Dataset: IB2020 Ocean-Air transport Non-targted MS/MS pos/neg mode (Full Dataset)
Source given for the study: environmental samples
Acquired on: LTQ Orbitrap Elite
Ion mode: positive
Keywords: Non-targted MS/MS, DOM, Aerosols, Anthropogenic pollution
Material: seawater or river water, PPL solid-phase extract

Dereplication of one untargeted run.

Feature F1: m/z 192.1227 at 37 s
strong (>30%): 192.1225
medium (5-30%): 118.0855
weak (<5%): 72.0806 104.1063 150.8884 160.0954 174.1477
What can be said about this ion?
Likely formula C8H17NO4 ([M+H]+, ion C8H18NO4+). (p = 0.91).
Peaks: 104.1063: C5H14NO+ (loss of C3H4O3); 118.0855: C5H12NO2+ (loss of C3H6O2); 160.0954: C7H14NO3+ (loss of CH4O); 192.1225: C8H18NO4+ precursor

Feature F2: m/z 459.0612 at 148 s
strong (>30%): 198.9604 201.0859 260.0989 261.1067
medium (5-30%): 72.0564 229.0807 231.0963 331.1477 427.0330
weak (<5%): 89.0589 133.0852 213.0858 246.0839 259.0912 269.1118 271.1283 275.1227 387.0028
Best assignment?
Unknown.

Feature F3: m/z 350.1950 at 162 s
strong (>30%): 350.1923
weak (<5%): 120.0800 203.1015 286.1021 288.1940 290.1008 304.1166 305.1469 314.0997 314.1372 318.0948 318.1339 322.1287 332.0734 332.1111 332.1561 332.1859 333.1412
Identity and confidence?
No confident match or formula.

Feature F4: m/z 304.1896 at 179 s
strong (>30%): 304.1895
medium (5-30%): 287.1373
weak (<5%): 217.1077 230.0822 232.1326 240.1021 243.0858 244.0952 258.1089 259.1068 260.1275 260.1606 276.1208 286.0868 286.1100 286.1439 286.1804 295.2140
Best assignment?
No confident match or formula.

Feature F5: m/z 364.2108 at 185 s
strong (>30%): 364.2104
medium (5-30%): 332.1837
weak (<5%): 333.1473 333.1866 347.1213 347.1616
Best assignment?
Composition C20H30NO5+; not identified further. (p = 0.94).
Peaks: 332.1837: C19H26NO4+ (loss of CH4O); 364.2104: C20H30NO5+ precursor

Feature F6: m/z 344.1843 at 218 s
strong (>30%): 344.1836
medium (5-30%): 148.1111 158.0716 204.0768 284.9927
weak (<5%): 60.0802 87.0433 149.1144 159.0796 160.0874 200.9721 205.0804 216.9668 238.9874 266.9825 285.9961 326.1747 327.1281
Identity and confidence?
Not annotated.

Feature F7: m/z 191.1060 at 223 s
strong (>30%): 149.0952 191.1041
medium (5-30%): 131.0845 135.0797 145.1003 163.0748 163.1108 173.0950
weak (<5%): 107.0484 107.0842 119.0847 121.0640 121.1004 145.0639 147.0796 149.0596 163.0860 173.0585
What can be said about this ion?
Composition C12H15O2+; not identified further. May be an in-source fragment. (p = 1.00).
Peaks: 121.1004: C9H13+ (loss of C3H2O2); 131.0845: C10H11+ (loss of C2H4O2); 135.0797: C9H11O+ (loss of C3H4O); 145.1003: C11H13+ (loss of CH2O2); 149.0952: C10H13O+ (loss of C2H2O); 163.0748: C10H11O2+ (loss of C2H4); 163.1108: C11H15O+ (loss of CO); 173.0950: C12H13O+ (loss of H2O); 191.1041: C12H15O2+ precursor

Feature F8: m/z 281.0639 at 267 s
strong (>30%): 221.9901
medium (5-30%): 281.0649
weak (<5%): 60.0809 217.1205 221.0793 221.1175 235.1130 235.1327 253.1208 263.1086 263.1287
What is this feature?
Composition C13H18BrN2+; not identified further. (p = 0.99).
Ranked candidates for C13H18BrN2 [M]+: 0.07 2-(5-bromo-1H-indol-3-yl)ethyl-trimethylazanium, C[N+](C)(C)CCc1c[nH]c2ccc(Br)cc12; 0.06 C[N+](C)(C)CCc1c[nH]c2cc(Br)ccc12 (in silico); 0.87 not listed
Peaks: 60.0809: C3H10N+; 221.9901: C10H9BrN+ (loss of C3H9N); 281.0649: C13H18BrN2+ precursor

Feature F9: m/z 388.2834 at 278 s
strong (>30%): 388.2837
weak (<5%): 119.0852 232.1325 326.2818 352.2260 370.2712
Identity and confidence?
Composition C24H38NO3+; not identified further. (p = 0.99).
Peaks: 119.0852: C9H11+; 232.1325: C14H18NO2+; 326.2818: C23H36N+ (loss of CH2O3); 370.2712: C24H36NO2+ (loss of H2O); 388.2837: C24H38NO3+ precursor

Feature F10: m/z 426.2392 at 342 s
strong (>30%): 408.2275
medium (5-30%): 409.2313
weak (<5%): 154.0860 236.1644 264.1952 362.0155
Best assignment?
Composition C24H37KNO3+; not identified further. This ion alone may not settle the call. (p = 0.96).
Peaks: 408.2275: C24H35KNO2+ (loss of H2O)

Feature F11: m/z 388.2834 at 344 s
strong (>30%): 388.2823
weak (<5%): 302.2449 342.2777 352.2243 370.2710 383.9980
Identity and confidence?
Composition C24H38NO3+; not identified further. (p = 0.99).
Ranked candidates for C24H37NO3 [M+H]+: 0.15 CC(C)CN1CC2=C(CCC3C2(C)CCC2C(C)(C(=O)O)CCCC23C)C1=O; 0.03 Flavichalasine H, CC1=CC2C=C(C)C(C)C3C(CC(C)C)NC(=O)C23C(=O)CCCC(O)CC1; 0.03 CC(C)CN1CC2=C(C1=O)C1(C)CCC3C(C)(C(=O)O)CCCC3(C)C1CC2; 0.79 not listed
Peaks: 302.2449: C20H32NO+ (loss of C4H6O2); 342.2777: C23H36NO+ (loss of CH2O2); 370.2710: C24H36NO2+ (loss of H2O); 388.2823: C24H38NO3+ precursor

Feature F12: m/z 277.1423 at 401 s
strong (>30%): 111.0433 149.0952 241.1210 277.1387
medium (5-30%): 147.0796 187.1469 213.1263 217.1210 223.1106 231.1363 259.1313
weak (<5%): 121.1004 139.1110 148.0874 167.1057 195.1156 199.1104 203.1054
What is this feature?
Composition C16H21O4+; not identified further. (p = 0.99).
Peaks: 111.0433: C6H7O2+; 147.0796: C10H11O+; 149.0952: C10H13O+; 167.1057: C10H15O2+; 187.1469: C14H19+ (loss of C2H2O4); 213.1263: C15H17O+ (loss of CH2O2 + H2O); 217.1210: C14H17O2+ (loss of C2H4O2); 223.1106: C16H15O+ (loss of 3 H2O); 231.1363: C15H19O2+ (loss of CH2O2); 241.1210: C16H17O2+ (loss of 2 H2O); 259.1313: C16H19O3+ (loss of H2O); 277.1387: C16H21O4+ precursor

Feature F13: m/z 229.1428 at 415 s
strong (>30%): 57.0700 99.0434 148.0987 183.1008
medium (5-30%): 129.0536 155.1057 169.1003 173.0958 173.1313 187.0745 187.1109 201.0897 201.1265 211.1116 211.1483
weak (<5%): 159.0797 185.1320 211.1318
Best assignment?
Likely formula C12H20O4 ([M+H]+, ion C12H21O4+). (p = 0.93).
Peaks: 57.0700: C4H9+; 99.0434: C5H7O2+; 129.0536: C6H9O3+; 155.1057: C9H15O2+ (loss of C3H6O2); 159.0797: C11H11O+ (loss of CH10O3); 183.1008: C10H15O3+ (loss of C2H6O); 211.1318: C12H19O3+ (loss of H2O)

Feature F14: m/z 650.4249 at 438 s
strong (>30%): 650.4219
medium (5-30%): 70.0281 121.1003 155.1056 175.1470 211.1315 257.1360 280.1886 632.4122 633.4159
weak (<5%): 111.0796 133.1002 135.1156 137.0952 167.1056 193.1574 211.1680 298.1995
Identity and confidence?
Tentative composition C36H60NO9+. (p = 0.61).
Peaks: 70.0281: C3H4NO+; 111.0796: C7H11O+; 121.1003: C9H13+; 133.1002: C10H13+; 135.1156: C10H15+; 137.0952: C9H13O+; 155.1056: C9H15O2+; 167.1056: C10H15O2+; 175.1470: C13H19+; 193.1574: C13H21O+; 211.1315: C12H19O3+; 211.1680: C13H23O2+; 257.1360: C13H21O5+; 280.1886: C16H26NO3+; 298.1995: C16H28NO4+; 632.4122: C36H58NO8+ (loss of H2O); 650.4219: C36H60NO9+ precursor

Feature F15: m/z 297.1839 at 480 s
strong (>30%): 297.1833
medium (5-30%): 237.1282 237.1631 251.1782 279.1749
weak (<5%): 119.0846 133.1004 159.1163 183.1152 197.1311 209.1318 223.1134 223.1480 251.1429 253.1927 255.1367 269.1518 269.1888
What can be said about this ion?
Composition C20H25O2+; not identified further. (p = 0.99).
Peaks: 119.0846: C9H11+; 133.1004: C10H13+; 159.1163: C12H15+; 183.1152: C14H15+; 197.1311: C15H17+; 209.1318: C16H17+ (loss of C4H8O2); 237.1631: C18H21+ (loss of C2H4O2); 251.1782: C19H23+ (loss of CH2O2); 253.1927: C19H25+ (loss of CO2); 255.1367: C17H19O2+ (loss of C3H6); 269.1518: C18H21O2+ (loss of C2H4); 269.1888: C19H25O+ (loss of CO); 297.1833: C20H25O2+ precursor

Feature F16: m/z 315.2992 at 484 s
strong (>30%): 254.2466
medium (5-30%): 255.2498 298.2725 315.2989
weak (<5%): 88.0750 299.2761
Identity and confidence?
Likely formula C18H38N2O2 ([M+H]+, ion C18H39N2O2+). (p = 0.99).
Ranked candidates for C18H38N2O2 [M+H]+: 0.18 N-[2-(2-hydroxyethylamino)ethyl]tetradecanamide, CCCCCCCCCCCCCC(=O)NCCNCCO; 0.82 not listed
Peaks: 254.2466: C16H32NO+ (loss of C2H7NO); 298.2725: C18H36NO2+ (loss of NH3); 315.2989: C18H39N2O2+ precursor

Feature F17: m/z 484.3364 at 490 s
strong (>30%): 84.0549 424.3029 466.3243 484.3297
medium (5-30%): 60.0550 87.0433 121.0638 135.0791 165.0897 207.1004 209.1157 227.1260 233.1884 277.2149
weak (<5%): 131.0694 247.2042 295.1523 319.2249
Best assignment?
Likely formula C25H45N3O6 ([M+H]+, ion C25H46N3O6+). (p = 0.73).
Peaks: 84.0549: C3H6N3+; 87.0433: C4H7O2+; 121.0638: C8H9O+; 131.0694: C6H11O3+; 135.0791: C9H11O+; 165.0897: C10H13O2+; 207.1004: C12H15O3+; 209.1157: C12H17O3+; 227.1260: C12H19O4+; 233.1884: C16H25O+; 277.2149: C18H29O2+; 295.1523: C16H23O5+; 319.2249: C20H31O3+; 424.3029: C24H42NO5+ (loss of CH4N2O); 466.3243: C25H44N3O5+ (loss of H2O); 484.3297: C25H46N3O6+ precursor

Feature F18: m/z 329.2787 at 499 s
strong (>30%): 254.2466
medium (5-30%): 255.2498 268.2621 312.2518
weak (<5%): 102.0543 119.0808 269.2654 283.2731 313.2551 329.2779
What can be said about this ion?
Composition C18H37N2O3+; not identified further. (p = 1.00).
Peaks: 119.0808: C4H11N2O2+; 254.2466: C16H32NO+ (loss of C2H5NO2); 268.2621: C17H34NO+ (loss of CH3NO2); 312.2518: C18H34NO3+ (loss of NH3); 329.2779: C18H37N2O3+ precursor

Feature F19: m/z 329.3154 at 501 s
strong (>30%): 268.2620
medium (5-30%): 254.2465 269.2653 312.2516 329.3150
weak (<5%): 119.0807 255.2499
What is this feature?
Composition C19H41N2O2+; not identified further. (p = 0.94).
Ranked candidates for C19H40N2O2 [M+H]+: 0.20 N,N-dimethyl-3-(tetradecanoylamino)propan-1-amine oxide, CCCCCCCCCCCCCC(=O)NCCC[N+](C)(C)[O-]; 0.80 not listed
Peaks: 254.2465: C16H32NO+ (loss of C3H9NO); 268.2620: C17H34NO+ (loss of C2H7NO); 329.3150: C19H41N2O2+ precursor

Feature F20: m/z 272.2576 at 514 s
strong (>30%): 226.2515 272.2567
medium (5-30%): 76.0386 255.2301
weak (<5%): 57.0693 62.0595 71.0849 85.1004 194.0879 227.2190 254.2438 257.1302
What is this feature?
Composition C16H34NO2+; not identified further. (p = 1.00).
Peaks: 57.0693: C4H9+; 62.0595: C2H8NO+; 71.0849: C5H11+; 76.0386: C2H6NO2+; 85.1004: C6H13+; 226.2515: C15H32N+ (loss of CH2O2); 255.2301: C16H31O2+ (loss of NH3); 272.2567: C16H34NO2+ precursor

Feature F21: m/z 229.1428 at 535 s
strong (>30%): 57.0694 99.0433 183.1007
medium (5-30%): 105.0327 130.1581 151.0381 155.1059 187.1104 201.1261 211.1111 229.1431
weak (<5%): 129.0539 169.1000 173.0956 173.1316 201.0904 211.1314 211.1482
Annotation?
Likely formula C12H20O4 ([M+H]+, ion C12H21O4+). (p = 0.95).
Peaks: 57.0694: C4H9+; 99.0433: C5H7O2+; 105.0327: C7H5O+; 129.0539: C6H9O3+; 155.1059: C9H15O2+ (loss of C3H6O2); 183.1007: C10H15O3+ (loss of C2H6O); 229.1431: C12H21O4+ precursor

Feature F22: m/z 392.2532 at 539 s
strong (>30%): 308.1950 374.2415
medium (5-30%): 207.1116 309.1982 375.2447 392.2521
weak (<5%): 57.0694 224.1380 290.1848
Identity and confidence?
Likely formula C21H33N3O4 ([M+H]+, ion C21H34N3O4+). (p = 0.98).
Ranked candidates for C21H33N3O4 [M+H]+: 0.04 CC(C)(C)C(=O)Nc1cc(NC(=O)C(C)(C)C)c(O)c(NC(=O)C(C)(C)C)c1 (in silico); 0.04 CC(C)CC(=O)Nc1cc(NC(=O)CC(C)C)c(O)c(NC(=O)CC(C)C)c1 (in silico); 0.03 CCCCC(=O)Nc1cc(NC(=O)CCCC)c(O)c(NC(=O)CCCC)c1 (in silico); 0.89 not listed
Peaks: 57.0694: C4H9+; 207.1116: C11H15N2O2+; 308.1950: C16H26N3O3+ (loss of C5H8O); 374.2415: C21H32N3O3+ (loss of H2O); 392.2521: C21H34N3O4+ precursor

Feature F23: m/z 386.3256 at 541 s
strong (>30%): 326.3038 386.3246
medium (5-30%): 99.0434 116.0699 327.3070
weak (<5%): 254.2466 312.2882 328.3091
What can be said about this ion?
Composition C22H44NO4+; not identified further. (p = 1.00).
Peaks: 99.0434: C5H7O2+; 116.0699: C5H10NO2+; 326.3038: C20H40NO2+ (loss of C2H4O2); 386.3246: C22H44NO4+ precursor

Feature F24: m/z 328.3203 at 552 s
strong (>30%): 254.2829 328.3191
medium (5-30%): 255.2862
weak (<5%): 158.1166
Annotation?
Composition C20H42NO2+; not identified further. Class: Carboxylic acids and derivatives. (p = 1.00).
Peaks: 254.2829: C17H36N+ (loss of C3H6O2); 328.3191: C20H42NO2+ precursor

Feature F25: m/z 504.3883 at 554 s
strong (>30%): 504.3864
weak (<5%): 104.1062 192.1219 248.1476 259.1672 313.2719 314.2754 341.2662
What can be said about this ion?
Formula only (level 4): ion C27H54NO7+; adduct uncertain.
Peaks: 192.1219: C8H18NO4+; 248.1476: C11H22NO5+; 259.1672: C17H23O2+; 313.2719: C19H37O3+; 341.2662: C20H37O4+; 504.3864: C27H54NO7+ precursor

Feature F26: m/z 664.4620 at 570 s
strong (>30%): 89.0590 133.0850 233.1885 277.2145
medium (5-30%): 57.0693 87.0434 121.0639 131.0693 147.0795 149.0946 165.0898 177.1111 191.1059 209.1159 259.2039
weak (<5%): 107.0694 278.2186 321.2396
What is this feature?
Level 3: related to the [M+NH4]+ ion of Nonoxynol-9, CCCCCCCCCc1ccc(OCCOCCOCCOCCOCCOCCOCCOCCOCCO)cc1, with +CH2O (+30.0106 Da). Likely C34H62O11, observed as [M+NH4]+. The formula is firmer than the structure.
Peaks: 57.0693: C4H9+; 87.0434: C4H7O2+; 89.0590: C4H9O2+; 107.0694: C4H11O3+; 121.0639: C8H9O+; 131.0693: C6H11O3+; 133.0850: C6H13O3+; 147.0795: C10H11O+; 149.0946: C10H13O+; 165.0898: C10H13O2+; 177.1111: C8H17O4+; 191.1059: C12H15O2+; 209.1159: C12H17O3+; 277.2145: C18H29O2+; 321.2396: C20H33O3+

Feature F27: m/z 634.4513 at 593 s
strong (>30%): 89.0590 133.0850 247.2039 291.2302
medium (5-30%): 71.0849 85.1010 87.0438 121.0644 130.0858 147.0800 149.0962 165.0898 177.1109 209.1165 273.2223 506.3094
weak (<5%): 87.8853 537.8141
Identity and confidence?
Composition C33H64NO10+; not identified further. (p = 1.00).
Peaks: 71.0849: C5H11+; 85.1010: C6H13+; 87.0438: C4H7O2+; 89.0590: C4H9O2+; 121.0644: C8H9O+; 133.0850: C6H13O3+; 147.0800: C10H11O+; 165.0898: C10H13O2+; 177.1109: C8H17O4+; 209.1165: C12H17O3+; 247.2039: C17H27O+; 291.2302: C19H31O2+

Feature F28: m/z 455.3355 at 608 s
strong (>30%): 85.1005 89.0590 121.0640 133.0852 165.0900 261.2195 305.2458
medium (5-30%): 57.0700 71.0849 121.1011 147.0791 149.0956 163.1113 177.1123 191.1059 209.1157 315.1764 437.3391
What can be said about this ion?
Likely formula C26H46O6 ([M+H]+, ion C26H47O6+). (p = 0.96).
Peaks: 57.0700: C4H9+; 71.0849: C5H11+; 85.1005: C6H13+; 121.0640: C8H9O+; 121.1011: C9H13+; 147.0791: C10H11O+; 149.0956: C10H13O+; 163.1113: C11H15O+; 165.0900: C10H13O2+; 191.1059: C12H15O2+; 209.1157: C12H17O3+; 261.2195: C18H29O+; 305.2458: C20H33O2+

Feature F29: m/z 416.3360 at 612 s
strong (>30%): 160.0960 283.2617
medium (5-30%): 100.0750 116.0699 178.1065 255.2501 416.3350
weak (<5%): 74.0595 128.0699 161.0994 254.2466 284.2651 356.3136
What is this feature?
Composition C23H46NO5+; not identified further. (p = 1.00).
Peaks: 100.0750: C5H10NO+; 116.0699: C5H10NO2+; 160.0960: C7H14NO3+; 178.1065: C7H16NO4+; 283.2617: C18H35O2+; 416.3350: C23H46NO5+ precursor
